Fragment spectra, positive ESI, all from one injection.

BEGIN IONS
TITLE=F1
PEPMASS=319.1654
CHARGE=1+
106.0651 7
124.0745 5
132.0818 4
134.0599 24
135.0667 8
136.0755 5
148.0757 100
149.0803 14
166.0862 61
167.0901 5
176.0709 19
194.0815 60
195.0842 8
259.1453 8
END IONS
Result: Likely formula C17H22N2O4 ([M+H]+, ion C17H23N2O4+). tR 3.8 min.
Peaks:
106.0651 = C7H8N+
134.0599 = C8H8NO+
136.0755 = C8H10NO+
148.0757 = C9H10NO+
166.0862 = C9H12NO2+
176.0709 = C10H10NO2+
194.0815 = C10H12NO3+

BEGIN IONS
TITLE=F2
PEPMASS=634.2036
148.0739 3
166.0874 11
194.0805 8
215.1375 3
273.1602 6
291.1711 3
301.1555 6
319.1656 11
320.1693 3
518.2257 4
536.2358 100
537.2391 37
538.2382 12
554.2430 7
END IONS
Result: Not annotated. tR 3.9 min.

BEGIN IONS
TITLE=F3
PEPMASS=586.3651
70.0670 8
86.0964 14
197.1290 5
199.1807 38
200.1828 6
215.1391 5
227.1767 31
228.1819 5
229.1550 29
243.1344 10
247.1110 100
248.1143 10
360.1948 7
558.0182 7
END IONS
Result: No annotation. tR 4.0 min.

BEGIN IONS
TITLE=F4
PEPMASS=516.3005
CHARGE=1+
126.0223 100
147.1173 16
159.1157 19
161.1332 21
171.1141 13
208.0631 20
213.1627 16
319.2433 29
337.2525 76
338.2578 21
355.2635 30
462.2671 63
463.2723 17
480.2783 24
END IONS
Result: Likely formula C26H45NO7S ([M+H]+, ion C26H46NO7S+). tR 4.0 min.
Possible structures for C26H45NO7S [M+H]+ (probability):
taurohyocholic acid, CC(CCC(=O)NCCS(=O)(=O)O)C1CCC2C3C(O)C(O)C4CC(O)CCC4(C)C3CCC12C 0.30
CC(CCC(=O)NCCS(=O)(=O)O)C1CCC2C3(O)CCC4CC(O)CCC4(C)C3CC(O)C12C 0.05
CC(CCC(=O)NCCS(=O)(=O)O)C1CCC2C3CC(O)C4CC(O)CCC4(C)C3CC(O)C12C 0.03
something else 0.62
Peaks:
126.0223 = C2H8NO3S+
147.1173 = C11H15+
161.1332 = C12H17+
208.0631 = C7H14NO4S+
319.2433 = C24H31+
337.2525 = C24H33O+
355.2635 = C24H35O2+
462.2671 = C26H40NO4S+ (loss of 3 H2O)
480.2783 = C26H42NO5S+ (loss of 2 H2O)

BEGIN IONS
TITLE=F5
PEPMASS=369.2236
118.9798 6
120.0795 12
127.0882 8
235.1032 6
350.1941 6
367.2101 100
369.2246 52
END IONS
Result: No annotation. tR 4.0 min.

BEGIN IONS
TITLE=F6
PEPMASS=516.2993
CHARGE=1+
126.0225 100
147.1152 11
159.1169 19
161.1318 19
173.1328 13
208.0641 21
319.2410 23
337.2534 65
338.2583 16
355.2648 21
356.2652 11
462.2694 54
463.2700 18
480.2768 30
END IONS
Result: [M+H]+, C26H45NO7S, CC(CCC(=O)NCCS(=O)(=O)O)C1CCC2C3C(O)C(O)C4CC(O)CCC4(C)C3CCC12C, taurohyocholic acid [level 2] A positional isomer or stereoisomer could give the same spectrum. (Lipids and lipid-like molecules > Steroids and steroid derivatives). tR 4.0 min.
Peaks:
126.0225 = C2H8NO3S+
159.1169 = C12H15+
161.1318 = C12H17+
173.1328 = C13H17+
208.0641 = C7H14NO4S+ (*C(C)CCC(=O)NCCS(=O)(=O)O)
319.2410 = C24H31+
337.2534 = C24H33O+
480.2768 = C26H42NO5S+ (loss of 2 H2O)

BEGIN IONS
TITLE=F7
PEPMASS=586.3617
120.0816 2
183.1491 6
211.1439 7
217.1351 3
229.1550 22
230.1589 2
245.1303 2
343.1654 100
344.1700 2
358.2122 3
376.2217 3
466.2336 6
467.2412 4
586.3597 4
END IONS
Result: Unassigned. tR 4.1 min.

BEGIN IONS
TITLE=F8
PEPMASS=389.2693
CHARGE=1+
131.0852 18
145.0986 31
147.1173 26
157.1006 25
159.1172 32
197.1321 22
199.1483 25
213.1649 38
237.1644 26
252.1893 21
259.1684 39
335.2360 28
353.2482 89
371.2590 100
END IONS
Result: Ion formula C24H37O4+; adduct and structure open. tR 4.5 min.
Peaks:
131.0852 = C10H11+
147.1173 = C11H15+
157.1006 = C12H13+
159.1172 = C12H15+
197.1321 = C15H17+
199.1483 = C15H19+
259.1684 = C17H23O2+
335.2360 = C24H31O+ (loss of 3 H2O)
353.2482 = C24H33O2+ (loss of 2 H2O)
371.2590 = C24H35O3+ (loss of H2O)

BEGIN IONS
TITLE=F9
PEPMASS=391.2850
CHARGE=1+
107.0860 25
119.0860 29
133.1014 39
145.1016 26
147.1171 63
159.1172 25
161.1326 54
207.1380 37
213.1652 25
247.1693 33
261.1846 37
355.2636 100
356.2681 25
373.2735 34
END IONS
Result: [M+H-H2O]+, C24H40O5, CC(CCC(=O)O)C1CCC2C3C(O)CC4CC(O)CCC4(C)C3CC(O)C12C, cholic acid [level 2]. Class: Steroids and steroid derivatives. tR 4.7 min.
Peaks:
107.0860 = C8H11+
119.0860 = C9H11+
133.1014 = C10H13+
145.1016 = C11H13+
147.1171 = C11H15+
159.1172 = C12H15+
161.1326 = C12H17+
207.1380 = C13H19O2+
247.1693 = C16H23O2+
261.1846 = C17H25O2+
355.2636 = C24H35O2+ (loss of 2 H2O)
373.2735 = C24H37O3+ (loss of H2O)

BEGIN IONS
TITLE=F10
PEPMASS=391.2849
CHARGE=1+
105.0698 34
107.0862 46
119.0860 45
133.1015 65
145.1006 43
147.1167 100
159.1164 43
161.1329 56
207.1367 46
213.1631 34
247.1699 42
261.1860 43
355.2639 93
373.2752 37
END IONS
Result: Level 2: cholic acid | C24H40O5 | [M+H-H2O]+ | CC(CCC(=O)O)C1CCC2C3C(O)CC4CC(O)CCC4(C)C3CC(O)C12C. Belongs to Steroids and steroid derivatives. tR 4.7 min.
Peaks:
105.0698 = C8H9+
107.0862 = C8H11+
119.0860 = C9H11+
133.1015 = C10H13+
145.1006 = C11H13+
147.1167 = C11H15+
159.1164 = C12H15+
161.1329 = C12H17+
213.1631 = C16H21+
247.1699 = C16H23O2+
261.1860 = C17H25O2+
355.2639 = C24H35O2+ (loss of 2 H2O)
373.2752 = C24H37O3+ (loss of H2O)

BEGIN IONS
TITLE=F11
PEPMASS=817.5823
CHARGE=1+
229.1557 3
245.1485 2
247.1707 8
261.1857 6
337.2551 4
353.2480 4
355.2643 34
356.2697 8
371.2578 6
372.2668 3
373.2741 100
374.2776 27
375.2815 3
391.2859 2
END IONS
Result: Ion formula C48H81O10+; adduct and structure open. tR 4.7 min.
Possible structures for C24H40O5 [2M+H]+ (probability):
cholic acid, CC(CCC(=O)O)C1CCC2C3C(O)CC4CC(O)CCC4(C)C3CC(O)C12C 0.30
something else 0.70
Peaks:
261.1857 = C17H25O2+
355.2643 = C24H35O2+
371.2578 = C24H35O3+
373.2741 = C24H37O3+

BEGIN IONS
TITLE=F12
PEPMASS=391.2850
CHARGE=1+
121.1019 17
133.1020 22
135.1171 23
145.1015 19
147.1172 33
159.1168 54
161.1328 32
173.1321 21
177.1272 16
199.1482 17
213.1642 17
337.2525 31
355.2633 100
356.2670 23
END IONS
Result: Likely formula C24H38O4 ([M+H]+, ion C24H39O4+). tR 4.8 min.
Possible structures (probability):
CC(CCC(=O)O)C1CCC2C3CC(=O)C4CC(O)CCC4(C)C3CCC12C as [M+H]+ 0.16
3beta,7beta-Dihydroxychol-5-en-24-oic Acid, CC(CCC(=O)O)C1CCC2C3C(O)C=C4CC(O)CCC4(C)C3CCC12C as [M+H]+ 0.06
Muricholic acid, CC(CCC(=O)O)C1CCC2C3C(O)C(O)C4CC(O)CCC4(C)C3CCC12C as [M+H-H2O]+ 0.04
12alpha-hydroxy-3-oxo-5beta-cholan-24-oate, CC(CCC(=O)O)C1CCC2C3CCC4CC(=O)CCC4(C)C3CC(O)C12C as [M+H]+ 0.04
something else 0.70
Peaks:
121.1019 = C9H13+
133.1020 = C10H13+
135.1171 = C10H15+
145.1015 = C11H13+
147.1172 = C11H15+
159.1168 = C12H15+
161.1328 = C12H17+
173.1321 = C13H17+
177.1272 = C12H17O+
199.1482 = C15H19+
213.1642 = C16H21+
337.2525 = C24H33O+ (loss of 3 H2O)
355.2633 = C24H35O2+ (loss of 2 H2O)

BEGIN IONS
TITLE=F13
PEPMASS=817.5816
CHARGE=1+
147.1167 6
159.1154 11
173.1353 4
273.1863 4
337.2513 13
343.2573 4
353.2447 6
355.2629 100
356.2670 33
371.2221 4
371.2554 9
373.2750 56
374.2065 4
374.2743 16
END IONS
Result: Ion formula C48H81O10+; adduct and structure open. tR 4.8 min.
Possible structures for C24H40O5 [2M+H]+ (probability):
cholic acid, CC(CCC(=O)O)C1CCC2C3C(O)CC4CC(O)CCC4(C)C3CC(O)C12C 0.30
something else 0.70
Peaks:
147.1167 = C11H15+
355.2629 = C24H35O2+
371.2221 = C23H31O4+
373.2750 = C24H37O3+

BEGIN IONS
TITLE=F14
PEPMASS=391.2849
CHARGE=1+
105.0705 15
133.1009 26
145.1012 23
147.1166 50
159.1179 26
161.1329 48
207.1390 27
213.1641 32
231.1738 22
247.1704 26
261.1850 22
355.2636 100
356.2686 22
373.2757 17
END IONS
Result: cholic acid, C24H40O5, [M+H-H2O]+, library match (level 2). SMILES C1C(O)C2C(CC(O)C3(C)C(C(C)CCC(=O)O)CCC23)C2(C)CCC(O)CC12. Class: Lipids and lipid-like molecules / Steroids and steroid derivatives. tR 5.2 min.
Peaks:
105.0705 = C8H9+
133.1009 = C10H13+
145.1012 = C11H13+
147.1166 = C11H15+
161.1329 = C12H17+
207.1390 = C13H19O2+
213.1641 = C16H21+
231.1738 = C16H23O+
261.1850 = C17H25O2+
355.2636 = C24H35O2+ (loss of 2 H2O)

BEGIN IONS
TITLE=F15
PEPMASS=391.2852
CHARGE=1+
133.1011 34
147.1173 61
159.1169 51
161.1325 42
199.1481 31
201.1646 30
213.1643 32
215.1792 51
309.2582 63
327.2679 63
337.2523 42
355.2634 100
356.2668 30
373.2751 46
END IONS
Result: [M+H]+, C24H38O4, CC(CCC(=O)O)C1CCC2C3CCC4CC(O)CCC4(C)C3CC(=O)C12C, 12-Ketolithocholic acid [level 2] Regioisomers cannot be ruled out by MS2. tR 5.4 min.
Peaks:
133.1011 = C10H13+
147.1173 = C11H15+
159.1169 = C12H15+
161.1325 = C12H17+
199.1481 = C15H19+
201.1646 = C15H21+
213.1643 = C16H21+
215.1792 = C16H23+
309.2582 = C23H33+ (loss of CH6O4)
327.2679 = C23H35O+ (loss of CH2O2 + H2O)
337.2523 = C24H33O+ (loss of 3 H2O)
355.2634 = C24H35O2+ (loss of 2 H2O)
373.2751 = C24H37O3+ (loss of H2O)

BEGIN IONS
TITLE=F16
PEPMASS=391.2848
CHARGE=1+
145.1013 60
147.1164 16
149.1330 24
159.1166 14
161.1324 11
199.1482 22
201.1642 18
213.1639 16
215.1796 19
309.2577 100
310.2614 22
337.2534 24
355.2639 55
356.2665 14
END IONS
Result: Level 2: 12-Ketolithocholic acid | C24H38O4 | [M+H]+ | CC(CCC(=O)O)C1CCC2C3CCC4CC(O)CCC4(C)C3CC(=O)C12C. tR 5.7 min.
Peaks:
145.1013 = C11H13+
147.1164 = C11H15+
149.1330 = C11H17+
159.1166 = C12H15+
161.1324 = C12H17+
199.1482 = C15H19+
201.1642 = C15H21+
213.1639 = C16H21+
215.1796 = C16H23+
309.2577 = C23H33+ (loss of CH6O4)
337.2534 = C24H33O+ (loss of 3 H2O)
355.2639 = C24H35O2+ (loss of 2 H2O)

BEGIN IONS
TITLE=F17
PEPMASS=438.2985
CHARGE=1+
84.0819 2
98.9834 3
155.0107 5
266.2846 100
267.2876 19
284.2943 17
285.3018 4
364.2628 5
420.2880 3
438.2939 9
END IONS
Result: LPE O-16:1, C21H44NO6P, [M+H]+ (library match). The chain is known only by its carbons and double bonds. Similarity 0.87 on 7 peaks. tR 6.6 min.
Peaks:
98.9834 = H4O4P+
155.0107 = C3H8O5P+
266.2846 = C18H36N+
284.2943 = C18H38NO+
420.2880 = C21H43NO5P+ (loss of H2O)
438.2939 = precursor

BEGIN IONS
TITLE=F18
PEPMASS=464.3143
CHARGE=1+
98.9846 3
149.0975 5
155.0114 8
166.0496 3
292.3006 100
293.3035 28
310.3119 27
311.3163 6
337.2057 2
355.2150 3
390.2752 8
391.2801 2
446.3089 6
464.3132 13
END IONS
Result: Likely formula C23H46NO6P ([M+H]+, ion C23H47NO6P+). Likely class: Glycerophospholipids. tR 6.8 min.
Possible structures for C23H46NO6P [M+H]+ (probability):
CCCCCC=CCC=CCCCCCCCCNCCOP(=O)(O)OCC(O)CO (in silico) 0.14
something else 0.86
Peaks:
155.0114 = C3H8O5P+
292.3006 = C20H38N+
464.3132 = precursor

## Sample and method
Organism: Mus musculus
Mass spectrometer: impact
Preparation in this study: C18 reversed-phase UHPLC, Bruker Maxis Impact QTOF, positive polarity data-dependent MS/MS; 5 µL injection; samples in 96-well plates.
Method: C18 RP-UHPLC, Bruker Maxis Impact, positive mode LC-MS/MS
